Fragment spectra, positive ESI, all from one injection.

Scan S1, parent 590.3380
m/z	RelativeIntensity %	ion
113.0592	2
115.0752	4
117.0907	5	C6H13O2+
131.0699	9	C6H11O3+
133.0493	13	C5H9O4+
133.0856	100	C6H13O3+
159.1006	2
175.0960	5	C8H15O4+
177.0754	3
177.1116	18	C8H17O4+
221.1012	5	C9H17O6+
221.1378	2
265.1271	1
590.3364	5	C25H52NO14+ (precursor)
Call: Likely formula C25H48O14 ([M+NH4]+, ion C25H52NO14+). tR 4.7 min.
Ranked candidates: C=COCCOCCOCCOCCOCCOCCOCCOCCOCCOCCOCCOC(=O)O as [M+NH4]+ (in silico): 0.07 | NCCOCCOCCOCCOCCOCCOCCOCCOCCOCCOCCOCCOC(=O)O as [M+H]+: 0.06 | C=COC(=O)OCCOCCOCCOCCOCCOCCOCCOCCOCCOCCOCCO as [M+NH4]+ (in silico): 0.04 | not listed: 0.83

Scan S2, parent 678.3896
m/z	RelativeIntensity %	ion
103.0388	3
113.0595	5	C6H9O2+
115.0750	5	C6H11O2+
117.0544	1
117.0906	7	C6H13O2+
131.0699	12	C6H11O3+
133.0491	14	C5H9O4+
133.0855	100	C6H13O3+
157.0853	2
159.1019	2
175.0956	7	C8H15O4+
177.0750	3
177.1113	16	C8H17O4+
221.1014	4	C9H17O6+
221.1372	2
331.3943	1
373.1320	1
Call: Likely formula C29H56O16 ([M+NH4]+, ion C29H60NO16+). tR 4.9 min.
Ranked candidates for C29H56O16 [M+NH4]+: C=COCCOCCOCCOCCOCCOCCOCCOCCOCCOCCOCCOCCOCCOC(=O)O (in silico): 0.07 | CC(C)(C)OC(=O)COCCOCCOCCOCCOCCOCCOCCOCCOCCOCCOCCOC(=O)O (in silico): 0.05 | not listed: 0.88

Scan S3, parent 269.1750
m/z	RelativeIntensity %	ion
95.0855	53	C7H11+
107.0854	33	C8H11+
109.1011	79	C8H13+
121.1010	30	C9H13+
123.1167	100	C9H15+
135.0802	37	C9H11O+
137.0958	33	C9H13O+
139.0751	45	C8H11O2+
153.0907	66	C9H13O2+
163.1478	75	C12H19+
165.1634	81	C12H21+
180.1015	29
181.0855	34	C10H13O3+ loss of C5H12O
205.1581	33	C14H21O+ loss of CH2O2 + H2O
209.1531	66	C13H21O2+ loss of C2H4O2
233.1530	30	C15H21O2+ loss of 2 H2O
251.1278	27
251.1636	25	C15H23O3+ loss of H2O
Call: The ion is C15H25O4+. tR 5.4 min.

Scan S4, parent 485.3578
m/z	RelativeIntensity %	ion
102.0912	21	C5H12NO+
123.1167	1	C9H15+
128.1067	1	C7H14NO+
181.0831	1
184.1691	4	C11H22NO+
195.0984	1
255.1196	1
279.1562	1
302.1957	11	C15H28NO5+
353.1927	1
411.2339	1
424.3050	1	C24H42NO5+ loss of C2H7NO
485.3569	100	C26H49N2O6+ (precursor)
Call: Likely formula C26H48N2O6 ([M+H]+, ion C26H49N2O6+). tR 5.5 min.
Ranked candidates for C26H48N2O6 [M+H]+: CC1(C)CC(OC(=O)CCC(=O)OC2CC(C)(C)N(CCO)C(C)(C)C2)CC(C)(C)N1CCO: 0.49 | CCON1C(C)(C)CC(OC(=O)CCC(=O)OC2CC(C)(C)N(OCC)C(C)(C)C2)CC1(C)C: 0.08 | not listed: 0.43

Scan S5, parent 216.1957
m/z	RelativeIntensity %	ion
95.0854	7	C7H11+
97.0647	8	C6H9O+
97.1011	16	C7H13+
107.0854	13	C8H11+
109.1010	6	C8H13+
111.0803	11	C7H11O+
121.1009	11	C9H13+ loss of C3H13NO2
123.1166	6	C9H15+ loss of C3H11NO2
125.0958	13
135.1165	8	C10H15+ loss of C2H11NO2
139.1114	7	C9H15O+ loss of C3H11NO
153.1269	6
163.1478	100	C12H19+ loss of 2 H2O + NH3
181.1581	68	C12H21O+ loss of H2O + NH3
188.1148	8
198.1847	43	C12H24NO+ loss of H2O
199.1685	7	C12H23O2+ loss of NH3
216.1950	20	C12H26NO2+ (precursor)
Call: Level 3: related to the [M+H]+ ion of 3-hydroxylauric acid, CCCCCCCCCC(O)CC(=O)O, with +HN -O (-0.9840 Da). (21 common, 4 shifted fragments) Likely C12H25NO2, observed as [M+H]+. Reads as O replaced by NH (such as acid to amide). The formula is firmer than the structure. tR 6.0 min.

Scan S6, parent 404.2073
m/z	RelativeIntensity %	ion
91.0541	100	C7H7+
97.0282	6	C5H5O2+
97.0649	4	C6H9O+
99.0439	6	C5H7O2+
105.0333	13	C7H5O+
105.0696	3
107.0490	14	C7H7O+
111.0439	7	C6H7O2+
113.0595	6	C6H9O2+
121.0642	3
123.0801	3
127.0388	5	C6H7O3+
129.0543	23	C6H9O3+
147.0647	56	C6H11O4+
251.0904	3
253.1059	9	C13H17O5+
359.1470	9	C20H23O6+ loss of C2H7N
386.2336	3
Call: The ion is C22H30NO6+. tR 6.5 min.

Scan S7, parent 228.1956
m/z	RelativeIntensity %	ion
93.0697	10	C7H9+
95.0854	100	C7H11+
97.1010	27	C7H13+
109.1010	89	C8H13+
111.0802	12	C7H11O+
119.0853	19	C9H11+
123.1166	17	C9H15+
133.1008	24	C10H13+ loss of C3H13NO2
135.1164	11	C10H15+ loss of C3H11NO2
137.0957	12
147.1164	14	C11H15+ loss of C2H11NO2
151.1476	14	C11H19+ loss of C2H7NO2
165.1633	15	C12H21+ loss of CH5NO2
175.1476	89	C13H19+ loss of 2 H2O + NH3
193.1580	35	C13H21O+ loss of H2O + NH3
210.1846	88	C13H24NO+ loss of H2O
211.1686	21	C13H23O2+ loss of NH3
228.1950	49	C13H26NO2+ (precursor)
Call: The ion is C13H26NO2+. tR 6.7 min.

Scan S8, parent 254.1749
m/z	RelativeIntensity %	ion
107.0488	8	C7H7O+
109.1010	9	C8H13+
123.1166	7	C9H15+
135.0798	8	C9H11O+
137.0956	16	C9H13O+
148.0389	22
177.1272	13	C12H17O+ loss of C2H7NO2
180.1010	23	C10H14NO2+ loss of C4H10O
193.1579	17	C13H21O+ loss of CH3NO2
195.1373	100	C12H19O2+ loss of C2H5NO
195.1849	21
219.1367	8	C14H19O2+ loss of H2O + NH3
224.0988	6
226.2158	16
236.1627	17	C14H22NO2+ loss of H2O
236.1997	9
237.1477	17	C14H21O3+ loss of NH3
254.1744	82	C14H24NO3+ (precursor)
Call: The ion is C14H24NO3+. tR 6.8 min.
Ranked candidates for C14H23NO3 [M+H]+: 2-(2,4-ditert-butyl-5-oxofuran-2-yl)acetamide, CC(C)(C)C1=CC(CC(N)=O)(C(C)(C)C)OC1=O: 0.06 | CC(C)C1C(=O)NC(=O)CC12CCOC(C)(C)C2: 0.04 | CCCC1C(=O)NC(=O)CC12CCOC(C)(C)C2: 0.03 | not listed: 0.87

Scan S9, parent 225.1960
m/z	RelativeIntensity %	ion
99.0552	1
100.1119	1
105.0334	1
110.0963	1
112.1119	1
124.1118	1
126.0910	3	C7H12NO+ loss of C6H13N
138.0909	1
138.1275	1
151.1113	1
155.1175	42	C8H15N2O+ loss of C5H10
163.1477	1
180.1742	12	C12H22N+ loss of CH3NO
190.1585	1
207.1375	1
207.1573	1
208.1690	9	C13H22NO+ loss of NH3
225.1956	100	C13H25N2O+ (precursor)
Call: Likely formula C13H24N2O ([M+H]+, ion C13H25N2O+). tR 6.9 min.

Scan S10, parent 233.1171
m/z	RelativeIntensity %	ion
135.0802	4	C9H11O+ loss of C5H6O2
145.0645	4	C10H9O+ loss of C4H8O2
147.0801	3	C10H11O+ loss of C4H6O2
149.0594	19	C9H9O2+ loss of C5H8O
149.0959	3	C10H13O+ loss of C4H4O2
151.0724	3
159.0801	29	C11H11O+ loss of C3H6O2
161.0957	3	C11H13O+ loss of C3H4O2
173.0957	10	C12H13O+ loss of C2H4O2
175.1114	3
177.0906	4
187.0748	16	C12H11O2+ loss of C2H6O
187.1113	43	C13H15O+ loss of CH2O2
191.1062	3	C12H15O2+ loss of C2H2O
205.0856	3
205.1217	8	C13H17O2+ loss of CO
215.1061	100	C14H15O2+ loss of H2O
233.1169	51	C14H17O3+ (precursor)
Call: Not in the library, but it fragments like a known compound (CCC=Cc1oc(O)c2c1CCC=C2) offset by +42.0106 = +C2H2O. 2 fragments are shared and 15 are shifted. Likely C14H16O3, observed as [M+H]+. The link is tentative. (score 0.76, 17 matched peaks). tR 7.5 min.

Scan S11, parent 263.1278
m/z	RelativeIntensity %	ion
113.0596	6	C6H9O2+
119.0489	5	C8H7O+
121.0282	7	C7H5O2+
132.1380	5
149.0594	100	C9H9O2+
163.0724	4
175.1114	4
177.0905	8	C11H13O2+ loss of C4H6O2
179.1062	3
189.0905	26	C12H13O2+ loss of C3H6O2
189.1270	9	C13H17O+ loss of C2H2O3
201.1269	4	C14H17O+ loss of CH2O3
217.1217	10	C14H17O2+ loss of CH2O2
217.1584	3
235.1322	9	C14H19O3+ loss of CO
245.1166	5	C15H17O3+ loss of H2O
245.1528	7
263.1273	13	C15H19O4+ (precursor)
Call: The ion is C15H19O4+. tR 7.5 min.

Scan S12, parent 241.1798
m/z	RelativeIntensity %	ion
93.0697	5	C7H9+
95.0854	6	C7H11+
97.0283	6	C5H5O2+
107.0853	14	C8H11+
109.1010	8	C8H13+
111.0803	9	C7H11O+
121.1009	12	C9H13+
123.1166	6	C9H15+
125.0958	6	C8H13O+
137.1321	6	C10H17+
139.0749	13	C8H11O2+
151.1476	9	C11H19+ loss of C3H6O3
153.0906	16	C9H13O2+ loss of C5H12O
163.1477	9	C12H19+ loss of C2H6O3
167.1061	9	C10H15O2+ loss of C4H10O
181.1582	5	C12H21O+ loss of C2H4O2
223.1684	13	C14H23O2+ loss of H2O
241.1789	100	C14H25O3+ (precursor)
Call: The ion is C14H25O3+. tR 9.4 min.

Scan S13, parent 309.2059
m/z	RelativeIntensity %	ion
115.0387	22	C5H7O3+
119.0489	35	C8H7O+
123.0803	9	C8H11O+
135.0801	41	C9H11O+
165.0540	10	C9H9O3+
173.0955	8
175.1116	9	C12H15O+
179.1059	9	C11H15O2+
193.1217	21	C12H17O2+
221.1166	56	C13H17O3+ loss of C5H12O
222.1846	18
249.1841	12	C16H25O2+ loss of C2H4O2
253.1424	32	C14H21O4+ loss of C4H8
277.1775	21	C17H25O3+ loss of CH4O
281.1166	10
291.1945	10	C18H27O3+ loss of H2O
292.2262	11
309.2028	100	C18H29O4+ (precursor)
Call: The ion is C18H29O4+. tR 9.9 min.

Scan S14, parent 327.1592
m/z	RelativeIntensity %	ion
95.0854	2
98.9840	4
100.0756	5
102.0912	2
105.0697	3
109.1010	3
121.0281	9	C7H5O2+
149.0593	64	C9H9O2+
175.1476	3
177.0541	24	C10H9O3+
177.0902	5	C11H13O2+
187.0749	2
193.1580	2
205.0853	100	C12H13O3+
210.1848	3
281.1166	7	C18H17O3+ loss of C2H6O
291.1920	2
309.1479	31	C20H21O3+ loss of H2O
Call: The ion is C20H23O4+. tR 10.4 min.

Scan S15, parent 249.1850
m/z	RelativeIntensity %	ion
109.1011	9	C8H13+
133.0646	3	C9H9O+
135.0802	23	C9H11O+
147.0802	4	C10H11O+
149.0958	12	C10H13O+
151.0751	19	C9H11O2+ loss of C7H14
161.0959	5	C11H13O+ loss of C5H12O
163.1114	5	C11H15O+ loss of C5H10O
165.0906	5	C10H13O2+ loss of C6H12
175.1115	18	C12H15O+ loss of C4H10O
177.1271	4	C12H17O+ loss of C4H8O
179.1063	23	C11H15O2+ loss of C5H10
189.1270	4	C13H17O+ loss of C3H8O
193.1218	4	C12H17O2+ loss of C4H8
203.1426	3	C14H19O+ loss of C2H6O
231.1376	4
231.1738	13	C16H23O+ loss of H2O
249.1844	100	C16H25O2+ (precursor)
Call: The ion is C16H25O2+. tR 10.6 min.

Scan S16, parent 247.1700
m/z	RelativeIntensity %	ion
135.0801	11	C9H11O+
147.0801	8	C10H11O+
149.0593	16	C9H9O2+ loss of C7H14
149.0957	6	C10H13O+ loss of C6H10O
161.0957	6	C11H13O+ loss of C5H10O
163.0749	6	C10H11O2+ loss of C6H12
163.1113	14	C11H15O+ loss of C5H8O
173.0955	6	C12H13O+ loss of C4H10O
175.1113	6	C12H15O+ loss of C4H8O
177.0904	9	C11H13O2+ loss of C5H10
187.1112	6	C13H15O+ loss of C3H8O
189.1269	11	C13H17O+ loss of C3H6O
191.1060	43	C12H15O2+ loss of C4H8
191.1425	6	C13H19O+ loss of C3H4O
201.1268	9	C14H17O+ loss of C2H6O
219.1736	8	C15H23O+ loss of CO
229.1579	16	C16H21O+ loss of H2O
247.1684	100	C16H23O2+ (precursor)
Call: Likely formula C16H22O2 ([M+H]+, ion C16H23O2+). tR 10.8 min.

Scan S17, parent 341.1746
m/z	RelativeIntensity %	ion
121.0280	5	C7H5O2+
147.0801	2
149.0592	53	C9H9O2+
163.0748	3
165.0905	3
175.1109	1
177.0903	68	C11H13O2+
183.0630	1
191.0642	1
191.0759	1
191.1059	100	C12H15O2+
209.0780	1
219.1007	89	C13H15O3+
281.1523	5	C19H21O2+ loss of C2H4O2
323.1638	2
324.9854	3
Call: The ion is C21H25O4+. tR 12.2 min.

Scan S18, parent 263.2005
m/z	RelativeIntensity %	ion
123.0788	10
132.0933	59	C10H12+•
135.0932	12
149.1230	7
151.1098	4
163.1518	10
175.0743	23
179.0976	8
193.1183	6
203.1789	3
205.1677	7
207.1717	9
217.2030	6
219.2252	5
221.1796	3
235.2064	6	C16H27O+ loss of CO
245.1880	100	C17H25O+ loss of H2O
263.2019	17	C17H27O2+ (precursor)
Call: The ion is C17H27O2+. tR 12.3 min.

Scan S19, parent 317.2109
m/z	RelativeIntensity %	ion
95.0855	3
97.0647	2
109.1010	2
111.1166	2
121.0282	4
125.1322	3
135.0802	5	C9H11O+
135.1166	3
149.0594	100	C9H9O2+
153.1270	13	C10H17O+
187.1113	3
191.1061	5	C12H15O2+
233.1172	2
259.1687	5	C17H23O2+ loss of C3H6O
271.2050	3
289.2155	30	C19H29O2+ loss of CO
299.1997	4
317.2094	36	C20H29O3+ (precursor)
Call: The ion is C20H29O3+. tR 12.7 min.

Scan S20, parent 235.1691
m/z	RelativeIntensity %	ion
97.1011	13	C7H13+
109.1010	3	C8H13+
123.0438	8	C7H7O2+
135.1164	3	C10H15+
137.0593	6	C8H9O2+ loss of C7H14
137.0958	3	C9H13O+ loss of C6H10O
151.0749	9	C9H11O2+ loss of C6H12
161.0957	5	C11H13O+ loss of C4H10O
165.0905	32	C10H13O2+ loss of C5H10
175.1112	3	C12H15O+ loss of C3H8O
179.1061	10	C11H15O2+ loss of C4H8
179.1424	3	C12H19O+ loss of C3H4O
189.1631	4	C14H21+ loss of CH2O2
193.1215	5	C12H17O2+ loss of C3H6
207.1737	5	C14H23O+ loss of CO
217.1578	8	C15H21O+ loss of H2O
217.1946	6
235.1686	100	C15H23O2+ (precursor)
Call: Likely formula C15H22O2 ([M+H]+, ion C15H23O2+). tR 12.9 min.

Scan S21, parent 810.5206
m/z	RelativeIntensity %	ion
103.0388	100	C4H7O3+
117.0907	2
121.0645	8	C8H9O+
131.0699	2
133.0856	7	C6H13O3+
147.0647	11	C6H11O4+
147.0800	7	C10H11O+
149.0956	3
165.0905	8	C10H13O2+
191.0922	2
191.1038	2
207.9974	3
209.1165	2
233.1892	23	C16H25O+
235.1169	4	C10H19O6+
259.2049	3
277.2156	29	C18H29O2+
810.5261	2	C40H76NO15+ (precursor)
Call: Likely formula C40H72O15 ([M+NH4]+, ion C40H76NO15+). tR 15.5 min.
Ranked candidates for C40H72O15 [M+NH4]+: CCCCCCCCc1ccc(OCCOCCOCCOCCOCCOCCOCCOCCOCCOCCOCCOCCOCC(=O)O)cc1: 0.25 | CC(C)(C)CC(C)(C)c1ccc(OCCOCCOCCOCCOCCOCCOCCOCCOCCOCCOCCOCCOCC(=O)O)cc1 (in silico): 0.13 | not listed: 0.62

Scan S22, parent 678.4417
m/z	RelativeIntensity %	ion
103.0388	100	C4H7O3+
121.0645	9	C8H9O+
131.0699	2
133.0856	7	C6H13O3+
147.0648	12	C6H11O4+
147.0801	7	C10H11O+
149.0957	2
165.0905	12	C10H13O2+
167.1063	1
191.0920	3
191.1036	3
209.1164	4
233.1893	21	C16H25O+
235.1169	6	C10H19O6+
259.2050	3
277.2157	34	C18H29O2+
321.2416	3
678.4409	4	C34H64NO12+ (precursor)
Call: Likely formula C34H60O12 ([M+NH4]+, ion C34H64NO12+). tR 16.2 min.
Ranked candidates for C34H60O12 [M+NH4]+: CC(C)(C)CC(C)(C)c1ccc(OCCOCCOCCOCCOCCOCCOCCOCCOCCOCC(=O)O)cc1 (in silico): 0.14 | CCCCCCCCc1ccc(OCCOCCOCCOCCOCCOCCOCCOCCOCCOCC(=O)O)cc1: 0.14 | not listed: 0.72

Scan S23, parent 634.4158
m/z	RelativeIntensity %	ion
103.0389	100	C4H7O3+
121.0646	11	C8H9O+
131.0700	1
133.0857	7	C6H13O3+
147.0649	12	C6H11O4+
147.0801	6	C10H11O+
149.0957	2
165.0906	15	C10H13O2+
167.1062	1
177.1116	1
191.0918	3
209.1166	5	C12H17O3+
233.1894	21	C16H25O+
235.1170	7	C10H19O6+
259.2051	3
277.2158	35	C18H29O2+
321.2417	3
634.4144	4	C32H60NO11+ (precursor)
Call: Likely formula C32H56O11 ([M+NH4]+, ion C32H60NO11+). tR 16.5 min.
Ranked candidates for C32H56O11 [M+NH4]+: CC(C)(C)CC(C)(C)c1ccc(OCCOCCOCCOCCOCCOCCOCCOCCOCC(=O)O)cc1 (in silico): 0.16 | CCCCCCCCc1ccc(OCCOCCOCCOCCOCCOCCOCCOCCOCC(=O)O)cc1: 0.07 | CCCCCCCCc1ccccc1OCCOCCOCCOCCOCCOCCOCCOCCOCC(=O)O: 0.04 | not listed: 0.73

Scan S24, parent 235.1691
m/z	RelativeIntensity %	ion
95.0855	2	C7H11+
97.1011	5	C7H13+
118.1223	2
123.0438	4	C7H7O2+
133.1009	1	C10H13+
135.0802	3	C9H11O+
137.0594	6	C8H9O2+ loss of C7H14
147.0801	4	C10H11O+ loss of C5H12O
151.0750	18	C9H11O2+ loss of C6H12
161.0957	5	C11H13O+ loss of C4H10O
165.0906	27	C10H13O2+ loss of C5H10
175.1113	3	C12H15O+ loss of C3H8O
179.1062	9	C11H15O2+ loss of C4H8
189.1632	2	C14H21+ loss of CH2O2
193.1216	4	C12H17O2+ loss of C3H6
207.1738	3	C14H23O+ loss of CO
217.1580	8	C15H21O+ loss of H2O
235.1685	100	C15H23O2+ (precursor)
Call: Likely formula C15H22O2 ([M+H]+, ion C15H23O2+). tR 16.6 min.

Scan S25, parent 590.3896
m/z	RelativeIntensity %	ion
103.0389	100	C4H7O3+
121.0646	13	C8H9O+
133.0857	7	C6H13O3+
147.0649	11	C6H11O4+
147.0801	6	C10H11O+
149.0957	2
163.1113	1
165.0906	18	C10H13O2+
191.0920	3
209.1166	7	C12H17O3+
233.1894	19	C16H25O+
235.1170	8	C10H19O6+
259.2050	2
277.2157	33	C18H29O2+
291.2314	1
321.2418	3
461.2371	2
590.3884	5	C30H56NO10+ (precursor)
Call: Likely formula C30H52O10 ([M+NH4]+, ion C30H56NO10+). tR 16.9 min.
Ranked candidates for C30H52O10 [M+NH4]+: CC(C)(C)CC(C)(C)c1ccc(OCCOCCOCCOCCOCCOCCOCCOCC(=O)O)cc1 (in silico): 0.20 | CCCCCCCCc1ccc(OCCOCCOCCOCCOCCOCCOCCOCC(=O)O)cc1: 0.08 | not listed: 0.72

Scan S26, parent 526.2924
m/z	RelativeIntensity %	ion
91.0541	8	C7H7+
93.0697	10	C7H9+
95.0853	7	C7H11+
102.0911	28	C5H12NO+
105.0696	7	C8H9+
107.0852	7	C8H11+
117.0696	5	C9H9+
119.0853	8	C9H11+
121.1007	6	C9H13+
123.1165	6	C9H15+
131.0852	9	C10H11+
133.1006	6	C10H13+
145.1007	6	C11H13+
147.1162	4	C11H15+
227.1996	14	C14H27O2+
354.2777	4
375.7646	4
385.2725	100	C25H37O3+
Call: LPE 22:6, C27H44NO7P, [M+H]+; lysophosphatidylethanolamine by its class-specific fragments. The chain is known only by its carbons and double bonds. tR 18.0 min.

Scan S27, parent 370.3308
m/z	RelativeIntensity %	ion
95.0853	21	C7H11+
109.1009	17	C8H13+
121.1008	6	C9H13+
123.1166	14	C9H15+
137.1319	9	C10H17+
147.1168	7	C11H15+
149.1320	5	C11H17+
151.1476	6	C11H19+
163.1475	6	C12H19+
181.1579	5	C12H21O+
198.1845	13	C12H24NO+
223.1681	7
299.2728	10	C22H35+ loss of H9NO3
317.2832	38	C22H37O+ loss of 2 H2O + NH3
328.0808	24
334.3096	18	C22H40NO+ loss of 2 H2O
335.2934	100	C22H39O2+ loss of H2O + NH3
352.3194	16	C22H42NO2+ loss of H2O
Call: Likely formula C22H43NO3 ([M+H]+, ion C22H44NO3+). tR 18.6 min.

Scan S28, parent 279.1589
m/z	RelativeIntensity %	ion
95.0855	4	C7H11+
107.0854	2
109.1011	4	C8H13+
121.1009	2	C9H13+
123.1163	3	C9H15+
124.1118	3
125.1149	2
137.0951	1	C9H13O+
137.1320	2	C10H17+
149.0229	100	C8H5O3+
149.1336	1
152.1066	2
153.1103	3
167.1054	1
223.1681	1
243.2074	2
251.2545	1
261.2215	5
Call: Formula C16H22O4, ion [M+H]+. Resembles Dibutyl phthalate (CCCCOC(=O)c1ccccc1C(=O)OCCCC) but not peak for peak; possibly an isomer. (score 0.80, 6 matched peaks). tR 19.3 min.

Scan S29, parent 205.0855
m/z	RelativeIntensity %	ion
107.0858	17	C8H11+ loss of C4H2O3
109.1010	22
121.1009	36	C9H13+ loss of C3O3
135.0801	79	C9H11O+ loss of C3H2O2
135.1163	37
145.1003	10
149.0592	20	C9H9O2+ loss of C3H4O
149.0957	15	C10H13O+ loss of C2O2
149.1319	41
159.0798	15	C11H11O+ loss of CH2O2
159.1166	12
163.0748	11	C10H11O2+ loss of C2H2O
163.1110	23
163.1471	15
177.0906	38	C11H13O2+ loss of CO
177.1265	37
187.1115	22
205.0875	100	C12H13O3+ (precursor)
Call: The ion is C12H13O3+. tR 19.4 min.

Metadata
Organism or sample type: Homo sapiens
MS platform: LTQ Orbitrap Velos
Time: 12 h
Method: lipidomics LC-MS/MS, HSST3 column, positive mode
Material: primary lung fibroblasts
Treatment: icMERS-CoV infection
Dataset: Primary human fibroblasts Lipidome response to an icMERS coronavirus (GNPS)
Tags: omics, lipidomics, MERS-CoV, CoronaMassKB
